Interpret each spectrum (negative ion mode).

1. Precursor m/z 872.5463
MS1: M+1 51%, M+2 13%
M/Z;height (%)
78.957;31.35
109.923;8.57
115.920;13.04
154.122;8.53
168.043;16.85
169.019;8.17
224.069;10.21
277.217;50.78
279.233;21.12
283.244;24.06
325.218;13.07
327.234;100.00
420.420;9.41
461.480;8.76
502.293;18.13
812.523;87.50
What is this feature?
Level 3: PC 18:3_22:6 | C48H78NO8P | [M+HCOO]-. It comes off at 4.7 min. Collision energy 40.
Peaks:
812.523: C47H75NO8P- (loss of C2H4O2)
502.293: C25H45NO7P-
420.420: C28H54NO-
327.234: C22H31O2-
325.218: C22H29O2-
283.244: C21H31-
279.233: C18H31O2-
277.217: C18H29O2-
224.069: C7H15NO5P-
168.043: C4H11NO4P-

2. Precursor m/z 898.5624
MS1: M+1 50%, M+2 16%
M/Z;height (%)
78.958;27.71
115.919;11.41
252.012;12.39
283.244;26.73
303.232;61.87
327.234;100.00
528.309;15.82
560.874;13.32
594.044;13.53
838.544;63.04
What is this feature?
Ion C51H81NO10P-, likely [M+HCOO]- of C50H80NO8P; structure open. Class: Glycerophospholipids. Estimated probability 0.95. It comes off at 4.8 min. Collision energy 40.
Peaks:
528.309: C27H47NO7P-
327.234: C22H31O2-
303.232: C20H31O2-
252.012: C3H11NO10P-

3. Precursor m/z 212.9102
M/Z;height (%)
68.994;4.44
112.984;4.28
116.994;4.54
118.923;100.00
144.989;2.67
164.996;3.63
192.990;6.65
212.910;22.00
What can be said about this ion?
Unknown. It comes off at 3.2 min. Collision energy 40.

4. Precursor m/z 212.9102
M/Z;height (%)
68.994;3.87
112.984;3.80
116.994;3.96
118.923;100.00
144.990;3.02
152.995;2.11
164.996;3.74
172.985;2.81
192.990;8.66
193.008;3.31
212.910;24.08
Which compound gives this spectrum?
No confident match or formula. It comes off at 4.8 min. Collision energy 40.

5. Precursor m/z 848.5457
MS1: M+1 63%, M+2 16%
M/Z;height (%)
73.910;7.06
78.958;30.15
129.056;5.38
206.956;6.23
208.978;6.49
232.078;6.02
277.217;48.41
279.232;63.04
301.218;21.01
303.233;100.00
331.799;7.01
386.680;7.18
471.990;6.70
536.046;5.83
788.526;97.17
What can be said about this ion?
Level 3: PC 38:7 | C46H78NO8P | [M+HCOO]-. Sum composition; the individual chains are not resolved. It comes off at 4.8 min. Collision energy 40.
Peaks:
303.233: C20H31O2-
279.232: C18H31O2-
277.217: C18H29O2-
129.056: C6H9O3-

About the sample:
Organism: Mus musculus
Acquired on: Thermo Q Exactive Plus Orbitrap
Genotype: Fgf21 floxed control (wild type)
Time: 3 days post-surgery
Treatment: sham surgery (control)
Material: heart
Method: negative ion mode, reversed phase C18
Sample: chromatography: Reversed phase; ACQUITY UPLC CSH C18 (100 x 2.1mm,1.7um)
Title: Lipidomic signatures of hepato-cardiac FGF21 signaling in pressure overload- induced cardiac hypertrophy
